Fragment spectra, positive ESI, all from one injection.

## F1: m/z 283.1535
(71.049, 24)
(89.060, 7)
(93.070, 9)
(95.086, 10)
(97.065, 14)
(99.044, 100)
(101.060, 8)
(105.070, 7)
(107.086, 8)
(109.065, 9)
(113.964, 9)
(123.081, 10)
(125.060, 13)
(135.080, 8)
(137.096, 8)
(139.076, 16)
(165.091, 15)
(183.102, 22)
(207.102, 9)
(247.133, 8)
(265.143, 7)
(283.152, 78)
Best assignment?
Unassigned. Retention time: 3.0 min.

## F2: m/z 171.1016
(55.018, 7) "C3H3O+"
(55.055, 85) "C4H7+"
(56.058, 5)
(67.055, 15) "C5H7+"
(69.034, 9) "C4H5O+"
(69.070, 16) "C5H9+"
(79.054, 18) "C6H7+ (loss of C3H8O3)"
(81.070, 18) "C6H9+ (loss of C3H6O3)"
(83.049, 6) "C5H7O+ (loss of C4H8O2)"
(83.086, 55) "C6H11+ (loss of C3H4O3)"
(84.089, 4)
(93.070, 8) "C7H9+ (loss of C2H6O3)"
(95.086, 5) "C7H11+ (loss of C2H4O3)"
(97.101, 100) "C7H13+ (loss of C2H2O3)"
(98.105, 8)
(100.112, 9)
(107.086, 25) "C8H11+ (loss of CH2O2 + H2O)"
(109.101, 8) "C8H13+ (loss of CH2O3)"
(111.080, 7) "C7H11O+ (loss of C2H4O2)"
(125.096, 28) "C8H13O+ (loss of CH2O2)"
(148.977, 5)
(155.107, 6)
Identity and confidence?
Composition C9H15O3+; not identified further. Estimated probability 1.00. Retention time: 3.0 min.

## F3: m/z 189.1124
(55.018, 5) "C3H3O+"
(55.055, 22) "C4H7+"
(67.055, 12) "C5H7+"
(69.034, 8) "C4H5O+"
(69.070, 6) "C5H9+"
(79.054, 10) "C6H7+"
(81.070, 9) "C6H9+"
(83.086, 28) "C6H11+"
(93.070, 5) "C7H9+ (loss of C2H8O4)"
(97.101, 99) "C7H13+ (loss of C2H4O4)"
(98.105, 7)
(99.044, 12) "C5H7O2+ (loss of C4H10O2)"
(107.086, 29) "C8H11+ (loss of CH6O4)"
(109.101, 6) "C8H13+ (loss of CH4O4)"
(111.081, 8) "C7H11O+ (loss of C2H6O3)"
(125.096, 100) "C8H13O+ (loss of CH2O2 + H2O)"
(126.100, 11)
(135.081, 10) "C9H11O+ (loss of 3 H2O)"
(143.107, 5) "C8H15O2+ (loss of CH2O2)"
(153.091, 7) "C9H13O2+ (loss of 2 H2O)"
(171.102, 14) "C9H15O3+ (loss of H2O)"
(189.112, 35) "precursor"
Annotation?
Composition C9H17O4+; not identified further. Likely class: Fatty Acyls. May be an in-source fragment. Estimated probability 1.00. Retention time: 3.1 min.

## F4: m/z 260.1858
(55.055, 3)
(71.049, 6) "C4H7O+"
(81.070, 3)
(93.070, 4) "C7H9+"
(95.086, 4)
(97.065, 3)
(99.044, 12) "C5H7O2+"
(99.081, 5) "C6H11O+"
(109.102, 4)
(123.081, 4) "C8H11O+"
(127.076, 7) "C7H11O2+"
(137.096, 25) "C9H13O+"
(147.117, 4) "C11H15+"
(149.096, 8) "C10H13O+"
(165.127, 7) "C11H17O+ (loss of C2H9NO3)"
(167.107, 4)
(179.107, 3)
(189.128, 9) "C13H17O+ (loss of H9NO3)"
(207.138, 100) "C13H19O2+ (loss of 2 H2O + NH3)"
(208.141, 14)
(225.148, 66) "C13H21O3+ (loss of H2O + NH3)"
(226.152, 9)
Best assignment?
Likely formula C13H22O4 ([M+NH4]+, ion C13H26NO4+). Estimated probability 0.98. Retention time: 3.0 min.

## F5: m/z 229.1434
(67.055, 9) "C5H7+"
(69.070, 6) "C5H9+"
(81.070, 27) "C6H9+"
(83.086, 6) "C6H11+"
(91.054, 11) "C7H7+"
(97.065, 9) "C6H9O+"
(105.070, 17) "C8H9+"
(107.086, 9) "C8H11+"
(109.065, 13) "C7H9O+"
(109.101, 8) "C8H13+"
(119.086, 17) "C9H11+"
(121.101, 14) "C9H13+"
(123.117, 24) "C9H15+"
(133.102, 7) "C10H13+ (loss of C2H8O4)"
(147.117, 95) "C11H15+ (loss of CH6O4)"
(148.120, 14)
(157.101, 16) "C12H13+ (loss of H8O4)"
(165.128, 45) "C11H17O+ (loss of CH2O2 + H2O)"
(175.112, 22) "C12H15O+ (loss of 3 H2O)"
(193.123, 11) "C12H17O2+ (loss of 2 H2O)"
(211.133, 15)
(229.143, 100) "precursor"
What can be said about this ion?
Level 3: C12H20O4 | [M+H]+ | FA 12:2;O2 or isomer. Belongs to fatty acid. Retention time: 3.1 min.

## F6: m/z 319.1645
(81.070, 5) "C6H9+"
(97.065, 5) "C6H9O+"
(108.081, 6) "C7H10N+"
(124.076, 6) "C7H10NO+"
(148.076, 80) "C9H10NO+"
(149.079, 7)
(150.091, 8) "C9H12NO+"
(166.086, 100) "C9H12NO2+"
(167.089, 9)
(168.102, 9) "C9H14NO2+"
(194.082, 50) "C10H12NO3+"
(195.085, 5)
(196.097, 5) "C10H14NO3+"
(231.149, 9) "C14H19N2O+ (loss of C3H4O3)"
(258.112, 8) "C15H16NO3+ (loss of C2H7NO)"
(273.160, 40) "C16H21N2O2+ (loss of CH2O2)"
(274.163, 7)
(291.170, 5) "C16H23N2O3+ (loss of CO)"
(301.154, 24) "C17H21N2O3+ (loss of H2O)"
(302.158, 5)
(304.118, 8)
(319.166, 7) "precursor"
What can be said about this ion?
Likely formula C17H22N2O4 ([M+H]+, ion C17H23N2O4+). Estimated probability 0.92. Retention time: 3.2 min.

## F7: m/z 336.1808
(55.055, 6) "C4H7+"
(83.086, 7) "C6H11+"
(95.049, 8) "C6H7O+"
(109.065, 4)
(111.081, 4) "C7H11O+"
(126.092, 9) "C7H12NO+"
(130.065, 35) "C9H8N+"
(131.069, 4)
(137.060, 4)
(146.097, 5) "C10H12N+"
(150.091, 11) "C9H12NO+"
(166.086, 4) "C9H12NO2+"
(176.071, 100) "C10H10NO2+"
(177.074, 13)
(192.102, 32) "C11H14NO2+"
(193.106, 6)
(209.081, 9) "C11H13O4+"
(210.113, 73) "C11H16NO3+"
(211.116, 18)
(222.076, 22) "C11H12NO4+"
(223.080, 4)
(290.175, 8) "C17H24NO3+ (loss of CH2O2)"
What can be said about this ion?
Likely formula C18H25NO5 ([M+H]+, ion C18H26NO5+). Estimated probability 0.91. Retention time: 3.2 min.
Chance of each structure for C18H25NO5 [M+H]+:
CCCCCC(=O)CC(NC(Cc1ccccc1)C(=O)O)C(=O)O (in silico) 17%
something else 83%

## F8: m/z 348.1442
(221.096, 4)
(224.092, 1)
(225.091, 2)
(249.091, 7) "C17H13O2+ (loss of CH9NO4)"
(250.094, 1)
(267.102, 25) "C17H15O3+ (loss of CH7NO3)"
(268.105, 5)
(277.086, 2)
(285.112, 2)
(295.096, 100) "C18H15O4+ (loss of 2 H2O + NH3)"
(296.100, 21)
(297.103, 2)
(313.107, 10) "C18H17O5+ (loss of H2O + NH3)"
(314.111, 2)
Identity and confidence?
Composition C18H22NO6+; not identified further. Estimated probability 0.99. Retention time: 3.2 min.

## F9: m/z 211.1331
(55.055, 18) "C4H7+"
(67.055, 18) "C5H7+"
(81.070, 41) "C6H9+"
(83.086, 34) "C6H11+"
(91.054, 27) "C7H7+"
(93.070, 18) "C7H9+"
(105.034, 20) "C7H5O+"
(105.070, 36) "C8H9+"
(107.086, 19) "C8H11+"
(109.065, 18) "C7H9O+"
(119.086, 36) "C9H11+ (loss of C3H8O3)"
(121.101, 25) "C9H13+ (loss of C3H6O3)"
(123.117, 27) "C9H15+ (loss of C3H4O3)"
(126.092, 52)
(133.101, 18) "C10H13+ (loss of C2H6O3)"
(147.117, 100) "C11H15+ (loss of CH2O2 + H2O)"
(149.060, 31) "C9H9O2+ (loss of C3H10O)"
(157.101, 33) "C12H13+ (loss of 3 H2O)"
(165.128, 23) "C11H17O+ (loss of CH2O2)"
(166.123, 30)
(175.112, 30) "C12H15O+ (loss of 2 H2O)"
(194.118, 25)
What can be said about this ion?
Composition C12H19O3+; not identified further. Estimated probability 1.00. Retention time: 3.1 min.

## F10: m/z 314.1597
(55.055, 13) "C4H7+"
(83.086, 28) "C6H11+"
(99.044, 3)
(101.023, 3)
(109.065, 2)
(120.081, 4) "C8H10N+"
(125.060, 2)
(126.092, 100) "C7H12NO+"
(127.095, 6)
(149.060, 4) "C9H9O2+"
(194.118, 2)
(196.133, 6) "C11H18NO2+"
(208.133, 3)
(224.128, 2)
(236.128, 17) "C13H18NO3+ (loss of C2H6O3)"
(237.131, 3)
(250.144, 6) "C14H20NO3+ (loss of CH2O2 + H2O)"
(278.139, 13) "C15H20NO4+ (loss of 2 H2O)"
(279.142, 2)
(296.149, 13) "C15H22NO5+ (loss of H2O)"
(297.152, 2)
(314.160, 15) "precursor"
Annotation?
Composition C15H24NO6+; not identified further. Likely class: Carboxylic acids and derivatives. Estimated probability 0.97. Retention time: 3.1 min.

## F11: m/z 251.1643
(59.050, 16) "C3H7O+"
(85.065, 18) "C5H9O+"
(93.070, 27) "C7H9+"
(95.086, 11) "C7H11+"
(99.044, 16) "C5H7O2+"
(101.060, 100) "C5H9O2+"
(107.086, 16) "C8H11+"
(109.065, 13) "C7H9O+"
(109.101, 12) "C8H13+"
(111.081, 22) "C7H11O+"
(123.081, 26) "C8H11O+"
(125.096, 25) "C8H13O+"
(133.101, 43) "C10H13+"
(135.081, 12) "C9H11O+"
(151.112, 30) "C10H15O+"
(169.122, 42) "C10H17O2+ (loss of C5H6O)"
(175.112, 19) "C12H15O+ (loss of C3H8O2)"
(193.123, 13) "C12H17O2+ (loss of C3H6O)"
(197.118, 14) "C11H17O3+ (loss of C4H6)"
(215.128, 17)
(233.154, 16) "C15H21O2+ (loss of H2O)"
(251.164, 36) "precursor"
Identity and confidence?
Composition C15H23O3+; not identified further. Estimated probability 1.00. Retention time: 3.0 min.

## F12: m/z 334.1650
(107.049, 29) "C7H7O+"
(108.053, 2)
(133.065, 59) "C9H9O+"
(134.068, 5)
(145.065, 11) "C10H9O+"
(159.080, 1)
(161.060, 6) "C10H9O2+"
(164.071, 2)
(179.071, 3)
(187.076, 26) "C12H11O2+"
(188.079, 4)
(205.086, 14) "C12H13O3+"
(206.089, 2)
(210.113, 3)
(239.107, 6) "C16H15O2+ (loss of C2H9NO3)"
(263.107, 17) "C18H15O2+ (loss of H9NO3)"
(264.110, 4)
(281.117, 100) "C18H17O3+ (loss of 2 H2O + NH3)"
(282.121, 22)
(283.123, 2)
(299.128, 2)
(318.207, 1)
Identity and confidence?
Likely formula C18H20O5 ([M+NH4]+, ion C18H24NO5+). Estimated probability 0.97. Retention time: 3.1 min.

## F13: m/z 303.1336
(86.024, 4) "C3H4NO2+"
(95.085, 3)
(124.076, 6) "C7H10NO+"
(132.029, 24) "C4H6NO4+"
(142.086, 6) "C7H12NO2+"
(180.102, 58) "C10H14NO2+"
(188.092, 8) "C8H14NO4+"
(207.102, 6) "C12H15O3+ (loss of C4H4N2O)"
(228.089, 3)
(229.097, 4)
(229.133, 15) "C14H17N2O+ (loss of C2H2O3)"
(243.113, 19) "C14H15N2O2+ (loss of C2H4O2)"
(249.112, 5) "C14H17O4+ (loss of C2H2N2)"
(256.190, 6)
(257.128, 100) "C15H17N2O2+ (loss of CH2O2)"
(258.112, 3)
(258.132, 18)
(259.145, 5) "C15H19N2O2+ (loss of CO2)"
(267.123, 6)
(285.123, 81) "C16H17N2O3+ (loss of H2O)"
(286.126, 16)
(303.134, 20) "precursor"
Which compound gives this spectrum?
Composition C16H19N2O4+; not identified further. Estimated probability 1.00. Retention time: 3.2 min.

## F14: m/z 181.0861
(71.049, 4)
(72.937, 8)
(90.948, 3)
(93.070, 3)
(95.049, 14) "C6H7O+ (loss of C4H6O2)"
(95.086, 3)
(98.984, 9)
(99.044, 18) "C5H7O2+ (loss of C5H6O)"
(111.968, 6)
(113.964, 69)
(121.101, 5)
(123.044, 100) "C7H7O2+ (loss of C3H6O)"
(123.081, 13) "C8H11O+ (loss of C2H2O2)"
(124.048, 7)
(127.016, 3)
(131.975, 14)
(136.076, 4)
(141.959, 19)
(159.969, 12)
(163.148, 3)
(164.071, 5)
(181.086, 7) "precursor"
What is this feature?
Composition C10H13O3+; not identified further. Estimated probability 0.99. Retention time: 3.0 min.

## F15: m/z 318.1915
(55.055, 13) "C4H7+"
(71.049, 25) "C4H7O+"
(83.049, 11) "C5H7O+"
(97.065, 28) "C6H9O+"
(99.044, 100) "C5H7O2+"
(101.060, 26) "C5H9O2+"
(109.065, 11) "C7H9O+"
(119.086, 10) "C9H11+"
(123.081, 20) "C8H11O+"
(125.060, 19) "C7H9O2+"
(132.029, 17)
(137.096, 14) "C9H13O+"
(144.081, 11)
(159.092, 24)
(165.091, 35) "C10H13O2+"
(183.102, 39) "C10H15O3+"
(194.118, 11)
(205.123, 12) "C13H17O2+"
(223.133, 13) "C13H19O3+ (loss of C2H9NO3)"
(275.149, 17) "C13H23O6+ (loss of C2H5N)"
(283.154, 49) "C15H23O5+ (loss of H2O + NH3)"
(301.155, 15)
Which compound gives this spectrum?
Likely formula C15H24O6 ([M+NH4]+, ion C15H28NO6+). Estimated probability 0.91. Retention time: 3.1 min.

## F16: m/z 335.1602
(138.091, 2)
(210.113, 5) "C11H16NO3+"
(212.107, 1)
(214.123, 2)
(221.078, 1)
(228.089, 1)
(229.097, 1)
(229.133, 10) "C14H17N2O+"
(230.137, 1)
(240.102, 2)
(243.113, 9) "C14H15N2O2+ (loss of C3H8O3)"
(244.116, 2)
(257.128, 100) "C15H17N2O2+ (loss of C2H6O3)"
(258.132, 18)
(259.145, 5) "C15H19N2O2+ (loss of C2H4O3)"
(260.148, 1)
(275.139, 2)
(285.010, 2)
(285.123, 51) "C16H17N2O3+ (loss of CH6O2)"
(286.127, 10)
(303.134, 59) "C16H19N2O4+ (loss of CH4O)"
(304.137, 13)
Identity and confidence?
Likely formula C17H22N2O5 ([M+H]+, ion C17H23N2O5+). Estimated probability 0.99. Retention time: 3.2 min.

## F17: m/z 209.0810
(55.018, 65) "C3H3O+"
(71.049, 32) "C4H7O+"
(93.070, 35) "C7H9+"
(99.044, 34) "C5H7O2+"
(105.070, 37) "C8H9+"
(107.086, 39) "C8H11+"
(119.086, 48) "C9H11+ (loss of C2H2O4)"
(121.065, 52) "C8H9O+ (loss of C3H4O3)"
(121.101, 28) "C9H13+ (loss of C2O4)"
(123.081, 35) "C8H11O+ (loss of C3H2O3)"
(124.076, 27)
(131.086, 35) "C10H11+ (loss of CH2O4)"
(133.101, 50)
(145.029, 40) "C9H5O2+ (loss of C2H8O2)"
(149.060, 100) "C9H9O2+ (loss of C2H4O2)"
(149.096, 30)
(151.112, 43)
(163.112, 27)
(173.133, 39)
(177.055, 84) "C10H9O3+ (loss of CH4O)"
(191.071, 51) "C11H11O3+ (loss of H2O)"
(209.081, 66) "precursor"
Best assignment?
Composition C11H13O4+; not identified further. Estimated probability 1.00. Retention time: 3.0 min.

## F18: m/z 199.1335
(74.097, 31)
(81.070, 37) "C6H9+"
(93.070, 38) "C7H9+"
(95.086, 44) "C7H11+"
(106.992, 50)
(107.086, 34) "C8H11+ (loss of C3H8O3)"
(121.101, 100) "C9H13+ (loss of C2H6O3)"
(123.081, 69) "C8H11O+ (loss of C3H8O2)"
(125.003, 52)
(128.951, 80)
(131.975, 55)
(135.117, 47) "C10H15+ (loss of CH2O2 + H2O)"
(135.946, 37)
(139.112, 33) "C9H15O+ (loss of C2H4O2)"
(141.091, 40) "C8H13O2+ (loss of C3H6O)"
(146.962, 31)
(158.003, 69)
(158.961, 33)
(159.969, 32)
(163.112, 69) "C11H15O+ (loss of 2 H2O)"
(180.138, 30)
(181.123, 64) "C11H17O2+ (loss of H2O)"
Best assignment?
Composition C11H19O3+; not identified further. Estimated probability 0.93. Retention time: 3.2 min.

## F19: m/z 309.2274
(57.034, 9) "C3H5O+"
(59.050, 100) "C3H7O+"
(60.053, 5)
(71.049, 3)
(81.070, 6) "C6H9+"
(85.065, 5) "C5H9O+"
(95.086, 6) "C7H11+"
(99.044, 6) "C5H7O2+"
(99.080, 4) "C6H11O+"
(107.086, 5) "C8H11+"
(109.065, 5) "C7H9O+"
(117.091, 19) "C6H13O2+"
(121.102, 5) "C9H13+"
(123.081, 6) "C8H11O+"
(125.096, 6) "C8H13O+"
(133.102, 4)
(153.041, 6)
(154.086, 3)
(166.087, 4)
(273.185, 4)
(291.195, 5)
(309.227, 4) "precursor"
Best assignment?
Likely formula C15H32O6 ([M+H]+, ion C15H33O6+). Estimated probability 0.99. Retention time: 3.1 min.
Chance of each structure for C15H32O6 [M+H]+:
PPG (5), CC(O)COC(C)COC(C)COC(C)COC(C)CO 18%
OCCCOCCCOCCCOCCCOCCCO 3%
CC(O)COCC(C)OC(C)COCC(C)OC(C)CO 3%
something else 76%

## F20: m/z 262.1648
(67.055, 8) "C5H7+"
(83.049, 4) "C5H7O+"
(109.101, 11) "C8H13+"
(111.044, 32) "C6H7O2+"
(111.080, 6) "C7H11O+"
(121.101, 4) "C9H13+"
(135.117, 8) "C10H15+"
(145.101, 7) "C11H13+"
(147.117, 8) "C11H15+"
(153.127, 11) "C10H17O+"
(163.112, 36) "C11H15O+ (loss of CH9NO4)"
(164.115, 4)
(165.127, 3)
(173.096, 9) "C12H13O+ (loss of H11NO4)"
(181.122, 45) "C11H17O2+ (loss of CH7NO3)"
(182.126, 6)
(191.107, 68) "C12H15O2+ (loss of H9NO3)"
(192.110, 10)
(209.117, 33) "C12H17O3+ (loss of 2 H2O + NH3)"
(210.121, 4)
(227.128, 100) "C12H19O4+ (loss of H2O + NH3)"
(228.131, 14)
Identity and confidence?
Likely formula C12H20O5 ([M+NH4]+, ion C12H24NO5+). Estimated probability 0.99. Retention time: 3.2 min.
Chance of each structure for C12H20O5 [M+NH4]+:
4-Oxododecanedioic acid, O=C(O)CCCCCCCC(=O)CCC(=O)O 30%
6-Oxododecanedioic acid, O=C(O)CCCCCC(=O)CCCCC(=O)O 4%
something else 66%
